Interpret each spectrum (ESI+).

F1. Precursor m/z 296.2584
(67.0549, 70) (C5H7+)
(81.0704, 87) (C6H9+)
(95.0860, 89) (C7H11+)
(109.1016, 47) (C8H13+)
(121.1014, 36) (C9H13+)
(141.1274, 34) (C9H17O+)
(261.2211, 56) (C18H29O+ loss of H2O + NH3)
(279.2316, 100) (C18H31O2+ loss of NH3)
(283.0309, 36)
(296.2588, 61) (C18H34NO2+ precursor)
-> Composition C18H34NO2+; not identified further. Estimated probability 0.99. It comes off at 7.7 min. CE 40.

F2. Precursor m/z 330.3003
(56.0503, 5) (C3H6N+)
(57.0706, 4)
(60.0451, 10) (C2H6NO+)
(70.0658, 3)
(74.0606, 100) (C3H8NO+)
(88.0762, 5) (C4H10NO+)
(213.7629, 7)
(282.2786, 4)
(312.2899, 3)
(330.2995, 20) (C19H40NO3+ precursor)
-> Composition C19H40NO3+; not identified further. Estimated probability 1.00. It comes off at 8.0 min. CE 40.

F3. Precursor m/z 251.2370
(57.0343, 17) (C3H5O+)
(57.0707, 19) (C4H9+)
(67.0549, 21) (C5H7+)
(69.0706, 14) (C5H9+)
(81.0704, 28) (C6H9+)
(95.0860, 43) (C7H11+)
(109.1015, 17) (C8H13+)
(169.1588, 53) (C11H21O+ loss of C6H10)
(215.2752, 21)
(251.2370, 100) (C17H31O+ precursor)
-> Composition C17H31O+; not identified further. Class: Organooxygen compounds. Estimated probability 1.00. It comes off at 8.2 min. CE 40.

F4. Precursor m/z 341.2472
(95.0859, 18) (C7H11+)
(133.1011, 15) (C10H13+)
(147.1164, 19) (C11H15+)
(159.1169, 16) (C12H15+)
(211.1478, 18) (C16H19+)
(213.9366, 21)
(281.2262, 71) (C21H29+ loss of C2H4O2)
(309.1743, 16)
(309.2216, 39) (C22H29O+ loss of CH4O)
(341.2492, 100) (C23H33O2+ precursor)
-> Composition C23H33O2+; not identified further. Estimated probability 1.00. It comes off at 7.5 min. CE 40.

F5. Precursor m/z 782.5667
(57.0706, 14) (C4H9+)
(69.0706, 11) (C5H9+)
(81.0705, 14) (C6H9+)
(86.0970, 63) (C5H12N+)
(95.0861, 13) (C7H11+)
(146.9818, 100) (C2H5NaO4P+)
(184.0737, 23)
(599.5010, 42) (C37H68NaO4+)
(723.4936, 52) (C39H73NaO8P+ loss of C3H9N)
(782.5699, 58) (C42H82NNaO8P+ precursor)
-> Tentative composition C42H82NNaO8P+. Class: Glycerophospholipids. Estimated probability 0.64. It comes off at 8.0 min. CE 40.

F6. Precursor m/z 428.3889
(69.0706, 2) (C5H9+)
(95.0862, 2) (C7H11+)
(105.0704, 2) (C8H9+)
(119.0858, 7) (C9H11+)
(133.1010, 3) (C10H13+)
(134.0963, 2) (C9H12N+)
(157.1016, 2) (C12H13+)
(224.2375, 3) (C15H30N+)
(260.2014, 6) (C17H26NO+)
(428.3895, 100) (C29H50NO+ precursor)
-> Composition C29H50NO+; not identified further. Estimated probability 0.91. It comes off at 7.1 min. CE 40.

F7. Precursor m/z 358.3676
(57.0707, 5) (C4H9+)
(70.0658, 7)
(71.0862, 2) (C5H11+)
(88.0762, 10)
(102.0917, 3)
(106.0866, 6)
(147.0311, 2)
(278.1461, 2)
(340.3577, 6) (C22H46NO+ loss of H2O)
(358.3676, 100) (C22H48NO2+ precursor)
-> Composition C22H48NO2+; not identified further. Estimated probability 1.00. It comes off at 8.5 min. CE 40.

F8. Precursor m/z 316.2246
(57.0706, 20) (C4H9+)
(60.0451, 21) (C2H6NO+)
(70.0658, 17) (C4H8N+)
(71.0862, 12) (C5H11+)
(85.1018, 6) (C6H13+)
(88.0762, 36) (C4H10NO+)
(106.0866, 55) (C4H12NO2+)
(215.0930, 5)
(298.2747, 4)
(316.2255, 100) (C18H31NNaO2+ precursor)
-> Composition C18H31NNaO2+; not identified further. This ion alone may not settle the call. Estimated probability 0.98. It comes off at 7.3 min. CE 40.

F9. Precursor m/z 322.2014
(168.1020, 17) (C9H14NO2+)
(196.0976, 5) (C10H14NO3+)
(206.1176, 7) (C12H16NO2+)
(214.2547, 10)
(258.1856, 8) (C17H24NO+ loss of CH2O2 + H2O)
(276.1953, 21)
(286.1803, 13) (C18H24NO2+ loss of 2 H2O)
(300.9681, 6)
(304.1907, 64) (C18H26NO3+ loss of H2O)
(322.2014, 100) (C18H28NO4+ precursor)
-> Likely formula C18H27NO4 ([M+H]+, ion C18H28NO4+). Estimated probability 0.95. It comes off at 7.2 min. CE 40.

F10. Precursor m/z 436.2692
(147.1170, 13) (C11H15+)
(300.9554, 11)
(303.1201, 14)
(309.2211, 12) (C22H29O+)
(327.2321, 88) (C22H31O2+)
(337.2157, 13)
(355.2269, 100) (C23H31O3+ loss of CH7NO3)
(373.2367, 18)
(401.2316, 25)
(436.2703, 11) (C24H38NO6+ precursor)
-> Likely formula C24H34O6 ([M+NH4]+, ion C24H38NO6+). Estimated probability 0.95. It comes off at 7.5 min. CE 40.
Ranked candidates for C24H34O6 [M+NH4]+: CC(C)C1=CC23CCC4C(C)(C(=O)O)CCCC4(C)C2CC1C(C(=O)O)C3C(=O)O, p=0.36; CC(C)C1=CC23CCC4C(C)(C(=O)O)CCCC4(C)C2CC1C(OC=O)C3C(=O)O, p=0.06; CC(C)C12C=C3C(CC4C(C)(C(=O)O)CCCC4(C)C3CC1)C(C(=O)O)C2C(=O)O, p=0.04; other, p=0.54

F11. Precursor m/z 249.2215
(55.0551, 14) (C4H7+)
(67.0549, 22) (C5H7+)
(69.0706, 21) (C5H9+)
(81.0340, 33) (C5H5O+)
(81.0705, 22) (C6H9+)
(93.0702, 10) (C7H9+)
(95.0495, 14) (C6H7O+)
(95.0861, 14) (C7H11+)
(151.1117, 26) (C10H15O+ loss of C7H14)
(249.2221, 100) (C17H29O+ precursor)
-> Composition C17H29O+; not identified further. Estimated probability 1.00. It comes off at 7.9 min. CE 40.

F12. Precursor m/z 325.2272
(120.0810, 2)
(176.1069, 100) (C11H14NO+)
(177.1105, 5)
(325.2273, 75) (C21H29N2O+ precursor)
-> Composition C21H29N2O+; not identified further. Class: Benzene and substituted derivatives. Estimated probability 0.93. It comes off at 7.7 min. CE 40.

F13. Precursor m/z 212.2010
(55.0550, 22) (C4H7+)
(57.0707, 16) (C4H9+)
(69.0706, 36) (C5H9+)
(83.0861, 27) (C6H11+)
(95.0860, 16) (C7H11+)
(97.1016, 30) (C7H13+)
(121.1015, 16)
(177.1640, 46) (C13H21+ loss of H2O + NH3)
(195.1746, 31) (C13H23O+ loss of NH3)
(212.2010, 100) (C13H26NO+ precursor)
-> Composition C13H26NO+; not identified further. Estimated probability 1.00. It comes off at 7.7 min. CE 40.

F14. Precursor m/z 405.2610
(64.9781, 3)
(223.1304, 3)
(319.1890, 4) (C17H28NaO4+ loss of C5H10O)
(373.2714, 2)
(387.2503, 100) (C22H36NaO4+ loss of H2O)
(388.2535, 14)
(405.2610, 36) (C22H38NaO5+ precursor)
-> Likely formula C22H38O5 ([M+Na]+, ion C22H38NaO5+). Class: Fatty Acyls. Estimated probability 0.98. It comes off at 7.8 min. CE 40.
Ranked candidates for C22H38O5 [M+Na]+: misoprostol, CCCCC(C)(O)CC=CC1C(O)CC(=O)C1CCCCCCC(=O)OC, p=0.30; CCC1CC1CC(O)CCC1C(O)CC(=O)C1CCCCCC(C)C(=O)O, p=0.05; 16,16-dimethyl Prostaglandin E1, CCCCC(C)(C)C(O)C=CC1C(O)CC(=O)C1CCCCCCC(=O)O, p=0.04; CCCCC(C)(O)CC=CC1C(O)CC(=O)C1CCCCCCC(=O)CO, p=0.03; other, p=0.58

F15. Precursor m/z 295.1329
(90.9771, 17)
(158.9643, 8)
(214.7597, 20)
(235.0749, 9)
(249.1274, 24) (C18H17O+ loss of CH2O2)
(252.0785, 13) (C16H12O3+•)
(262.0985, 12) (C18H14O2+•)
(266.0945, 9) (C17H14O3+•)
(277.1221, 33) (C19H17O2+ loss of H2O)
(295.1336, 100) (C19H19O3+ precursor)
-> Likely formula C19H18O3 ([M+H]+, ion C19H19O3+). Class: Prenol lipids. Estimated probability 0.93. It comes off at 8.2 min. CE 40.
Ranked candidates for C19H18O3 [M+H]+: Cc1coc2c1C(O)C(=O)c1c-2ccc2c1C=CCC2(C)C (in silico), p=0.12; other, p=0.88

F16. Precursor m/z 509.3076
(64.9780, 2)
(90.9770, 2)
(184.0741, 2) (C9H12O4+•)
(203.0528, 16) (C6H12NaO6+)
(203.0729, 1)
(300.9688, 3)
(359.0754, 1)
(373.1649, 1)
(441.1542, 2)
(509.3104, 100) (C26H46NaO8+ precursor)
-> Likely formula C26H46O8 ([M+Na]+, ion C26H46NaO8+). Estimated probability 0.92. It comes off at 7.2 min. CE 40.

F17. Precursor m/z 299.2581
(55.0550, 60) (C4H7+)
(67.0549, 40) (C5H7+)
(69.0706, 100) (C5H9+)
(81.0705, 67) (C6H9+)
(83.0861, 88) (C6H11+)
(95.0860, 70) (C7H11+)
(97.1016, 88) (C7H13+)
(109.1015, 40) (C8H13+)
(263.2369, 56) (C18H31O+ loss of 2 H2O)
(281.2470, 39)
-> Composition C18H35O3+; not identified further. Estimated probability 1.00. It comes off at 8.3 min. CE 40.

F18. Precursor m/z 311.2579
(67.0549, 31) (C5H7+)
(69.0706, 50) (C5H9+)
(81.0704, 42) (C6H9+)
(93.0703, 24) (C7H9+)
(95.0861, 36) (C7H11+)
(142.9385, 82)
(153.1276, 31) (C10H17O+)
(214.8660, 51)
(279.2315, 100) (C18H31O2+ loss of CH4O)
(311.2550, 25)
-> Composition C19H35O3+; not identified further. Estimated probability 1.00. It comes off at 8.2 min. CE 40.

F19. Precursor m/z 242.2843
(55.0548, 1)
(57.0707, 25) (C4H9+)
(71.0862, 15) (C5H11+)
(75.0265, 1)
(85.1017, 9) (C6H13+)
(93.0368, 1)
(106.9506, 1)
(131.0853, 1)
(210.1179, 1)
(242.2842, 100) (C16H36N+ precursor)
-> Composition C16H36N+; not identified further. Class: Organonitrogen compounds. Estimated probability 1.00. It comes off at 8.0 min. CE 40.

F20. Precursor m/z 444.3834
(157.1011, 2) (C12H13+)
(240.1744, 3) (C17H22N+)
(258.1855, 7) (C17H24NO+)
(264.2692, 4) (C18H34N+)
(314.2844, 4) (C22H36N+)
(398.3415, 4) (C27H44NO+ loss of C2H6O)
(408.3632, 2) (C29H46N+ loss of 2 H2O)
(426.3735, 42) (C29H48NO+ loss of H2O)
(427.3774, 4)
(444.3845, 100) (C29H50NO2+ precursor)
-> Tentative composition C29H50NO2+. Estimated probability 0.81. It comes off at 7.3 min. CE 40.

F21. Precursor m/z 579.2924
(300.9545, 3)
(301.1411, 100) (C16H22NaO4+)
(302.1460, 2)
(547.1595, 3)
(565.1696, 3)
-> Composition C32H44NaO8+; not identified further. Estimated probability 0.91. It comes off at 7.5 min. CE 40.

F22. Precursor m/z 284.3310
(57.0706, 12) (C4H9+)
(69.0702, 1) (C5H9+)
(71.0863, 6) (C5H11+)
(80.9481, 1)
(85.1017, 4) (C6H13+)
(95.0857, 1)
(133.1012, 1)
(147.1164, 1)
(242.0555, 1)
(284.3308, 100) (C19H42N+ precursor)
-> Composition C19H42N+; not identified further. Class: Organonitrogen compounds. Estimated probability 1.00. It comes off at 8.6 min. CE 40.

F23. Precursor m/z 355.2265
(73.0475, 10)
(105.0702, 11) (C8H9+)
(131.0856, 19) (C10H11+)
(133.1012, 15) (C10H13+)
(147.1168, 15) (C11H15+)
(173.1327, 16) (C13H17+)
(309.2213, 10) (C22H29O+ loss of CH2O2)
(327.2322, 10) (C22H31O2+ loss of CO)
(337.2160, 14) (C23H29O2+ loss of H2O)
(355.2268, 100) (C23H31O3+ precursor)
-> Composition C23H31O3+; not identified further. Estimated probability 0.99. It comes off at 7.5 min. CE 40.

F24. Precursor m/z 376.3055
(57.0707, 100) (C4H9+)
(71.0862, 56) (C5H11+)
(72.0451, 35) (C3H6NO+)
(85.1017, 29) (C6H13+)
(88.0401, 9) (C3H6NO2+)
(90.9772, 11)
(111.0444, 41) (C6H7O2+)
(118.0501, 64) (C4H8NO3+)
(358.2956, 18) (C20H40NO4+ loss of H2O)
(376.3062, 88) (C20H42NO5+ precursor)
-> Likely formula C20H41NO5 ([M+H]+, ion C20H42NO5+). Estimated probability 0.94. It comes off at 8.5 min. CE 40.
Ranked candidates for C20H41NO5 [M+H]+: CCCCCCCCCCCCCCC(O)C(O)C(CO)NCC(=O)O (in silico), p=0.12; other, p=0.88

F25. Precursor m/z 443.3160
(57.0707, 5) (C4H9+)
(67.0550, 3)
(90.9772, 12)
(111.0443, 10) (C6H7O2+)
(123.0442, 100) (C7H7O2+)
(137.0597, 4) (C8H9O2+)
(245.1492, 4)
(375.1068, 13)
(429.2312, 3)
(443.3192, 86) (C28H43O4+ precursor)
-> Likely formula C28H42O4 ([M+H]+, ion C28H43O4+). Class: Phenols. Estimated probability 0.96. It comes off at 8.5 min. CE 40.
Ranked candidates for C28H42O4 [M+H]+: 5-[16-(3,5-dihydroxyphenyl)hexadecyl]benzene-1,3-diol, Oc1cc(O)cc(CCCCCCCCCCCCCCCCc2cc(O)cc(O)c2)c1 (in silico), p=0.13; 2-[16-(2,5-dihydroxyphenyl)hexadecyl]benzene-1,4-diol, Oc1ccc(O)c(CCCCCCCCCCCCCCCCc2cc(O)ccc2O)c1, p=0.04; other, p=0.83

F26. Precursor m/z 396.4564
(57.0706, 4) (C4H9+)
(58.0659, 5) (C3H8N+)
(71.0861, 2) (C5H11+)
(144.1748, 2) (C9H22N+)
(156.1749, 4) (C10H22N+)
(184.2059, 2) (C12H26N+)
(214.1313, 2)
(256.3000, 4) (C17H38N+)
(284.3310, 7) (C19H42N+)
(396.4562, 100) (C27H58N+ precursor)
-> Likely formula C27H58N ([M]+, ion C27H58N+). Class: Organonitrogen compounds. Estimated probability 0.94. It comes off at 8.1 min. CE 40.
Ranked candidates for C27H58N [M]+: decyl-methyl-dioctylazanium, CCCCCCCCCC[N+](C)(CCCCCCCC)CCCCCCCC, p=0.44; other, p=0.56

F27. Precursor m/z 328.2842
(56.0502, 5) (C3H6N+)
(56.9655, 4)
(60.0452, 10) (C2H6NO+)
(67.0548, 5) (C5H7+)
(74.0607, 100) (C3H8NO+)
(81.0704, 5) (C6H9+)
(297.0475, 4)
(300.9514, 6)
(314.1644, 5)
(328.2833, 19) (C19H38NO3+ precursor)
-> Composition C19H38NO3+; not identified further. Estimated probability 1.00. It comes off at 7.6 min. CE 40.

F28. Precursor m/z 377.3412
(55.0549, 1)
(57.0707, 28) (C4H9+)
(69.0704, 1)
(71.0862, 16) (C5H11+)
(85.1018, 8) (C6H13+)
(111.0444, 12) (C6H7O2+)
(216.1353, 1)
(216.1617, 2)
(300.9752, 1)
(377.3413, 100) (C25H45O2+ precursor)
-> Composition C25H45O2+; not identified further. Class: Phenols. Estimated probability 1.00. It comes off at 8.3 min. CE 40.

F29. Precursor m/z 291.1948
(79.0548, 13) (C6H7+)
(81.0704, 17) (C6H9+)
(90.9771, 13)
(93.0705, 14) (C7H9+)
(95.0862, 11) (C7H11+)
(119.0859, 13) (C9H11+)
(233.1537, 16) (C15H21O2+ loss of C3H6O)
(249.1849, 79) (C16H25O2+ loss of C2H2O)
(273.1852, 21) (C18H25O2+ loss of H2O)
(291.1967, 100) (C18H27O3+ precursor)
-> Composition C18H27O3+; not identified further. Estimated probability 0.95. It comes off at 7.1 min. CE 40.

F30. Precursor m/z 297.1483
(251.1432, 15) (C18H19O+ loss of CH2O2)
(254.0939, 12) (C16H14O3+•)
(266.9996, 6)
(268.1092, 7) (C17H16O3+•)
(279.1380, 12) (C19H19O2+ loss of H2O)
(280.2359, 5)
(282.1252, 8) (C18H18O3+•)
(283.0306, 13)
(285.0460, 4)
(297.1491, 100) (C19H21O3+ precursor)
-> Composition C19H21O3+; not identified further. Possibly formed in the source. Estimated probability 1.00. It comes off at 7.6 min. CE 40.

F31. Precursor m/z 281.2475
(55.0550, 67) (C4H7+)
(67.0549, 49) (C5H7+)
(69.0705, 100) (C5H9+)
(81.0704, 80) (C6H9+)
(83.0860, 86) (C6H11+)
(95.0859, 81) (C7H11+)
(97.1016, 80) (C7H13+)
(109.1015, 46) (C8H13+)
(263.2368, 54) (C18H31O+ loss of H2O)
(281.2465, 97) (C18H33O2+ precursor)
-> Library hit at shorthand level: FA 18:2 | C18H32O2 | [M+H]+. Double-bond position and branching are not determined. (fatty acid). It comes off at 8.4 min. CE 40.

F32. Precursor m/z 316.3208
(57.0707, 11) (C4H9+)
(60.0451, 70) (C2H6NO+)
(70.0658, 9) (C4H8N+)
(71.0863, 7) (C5H11+)
(88.0762, 17) (C4H10NO+)
(106.0866, 24) (C4H12NO2+)
(213.9777, 10)
(280.2637, 11)
(298.2744, 15)
(316.3214, 100) (C19H42NO2+ precursor)
-> Composition C19H42NO2+; not identified further. Estimated probability 0.99. It comes off at 7.4 min. CE 40.
Ranked candidates for C19H41NO2 [M+H]+: 2-[2-hydroxyethyl(pentadecyl)amino]ethanol, CCCCCCCCCCCCCCCN(CCO)CCO, p=0.45; other, p=0.55

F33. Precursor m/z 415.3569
(81.0706, 8) (C6H9+)
(90.9774, 6)
(95.0860, 12) (C7H11+)
(107.0860, 6) (C8H11+)
(119.0858, 100) (C9H11+)
(175.1134, 6)
(215.1164, 16)
(339.2212, 7)
(397.3471, 18) (C28H45O+ loss of H2O)
(415.3590, 27) (C28H47O2+ precursor)
-> Composition C28H47O2+; not identified further. Estimated probability 0.99. It comes off at 7.4 min. CE 40.

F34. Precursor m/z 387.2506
(73.0475, 2)
(91.0581, 1)
(105.0702, 10) (C8H9+)
(268.9778, 1)
(285.0092, 1)
(300.9506, 1)
(355.0697, 3)
(356.0692, 1)
(387.2501, 100) (C22H36NaO4+ precursor)
-> Composition C22H36NaO4+; not identified further. This ion alone may not settle the call. Estimated probability 0.96. It comes off at 7.8 min. CE 40.

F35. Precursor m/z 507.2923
(90.9770, 1)
(93.0699, 1) (C7H9+)
(95.0859, 1) (C7H11+)
(107.0859, 1) (C8H11+)
(119.0852, 1) (C9H11+)
(203.0530, 13) (C6H12NaO6+)
(214.2469, 11)
(300.9604, 3)
(327.2301, 2) (C20H32NaO2+)
(507.2924, 100) (C26H44NaO8+ precursor)
-> Likely formula C26H44O8 ([M+Na]+, ion C26H44NaO8+). Estimated probability 0.93. It comes off at 7.1 min. CE 40.

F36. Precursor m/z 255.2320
(55.0550, 59) (C4H7+)
(57.0707, 96) (C4H9+)
(69.0706, 100) (C5H9+)
(81.0706, 63) (C6H9+)
(83.0862, 65) (C6H11+)
(84.9603, 95)
(95.0863, 57) (C7H11+)
(219.2107, 92) (C16H27+ loss of 2 H2O)
(227.0227, 84)
(241.0384, 74)
-> Composition C16H31O2+; not identified further. Class: Fatty Acyls. Estimated probability 1.00. It comes off at 8.1 min. CE 40.

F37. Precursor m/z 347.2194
(80.9483, 17)
(84.9602, 6)
(90.9772, 8)
(136.0620, 5)
(170.0211, 8)
(185.0444, 9)
(278.8933, 7)
(300.9731, 7)
(315.1933, 62) (C18H28NaO3+ loss of CH4O)
(347.2204, 100) (C19H32NaO4+ precursor)
-> Composition C19H32NaO4+; not identified further. This ion alone may not settle the call. Estimated probability 0.94. It comes off at 8.3 min. CE 40.

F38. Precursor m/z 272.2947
(57.0706, 15) (C4H9+)
(62.0608, 15) (C2H8NO+)
(71.0862, 9) (C5H11+)
(81.0701, 1) (C6H9+)
(84.9599, 1)
(85.1017, 4) (C6H13+)
(90.9771, 6)
(131.0853, 1)
(204.9573, 1)
(272.2946, 100) (C17H38NO+ precursor)
-> Composition C17H38NO+; not identified further. Estimated probability 1.00. It comes off at 7.4 min. CE 40.

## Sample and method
Sample origin: Triticum aestivum
Instrument: Thermo Q Exactive HF-X Orbitrap
This injection: method: positive polarity, C18; material: grain; extract: 80% methanol; strain: Zhoumai 22; chromatography: Reversed phase; Thermo Hypersil GOLD C18 (100 x 2.1mm, 1.9um); cultivar: ZM22
Dataset: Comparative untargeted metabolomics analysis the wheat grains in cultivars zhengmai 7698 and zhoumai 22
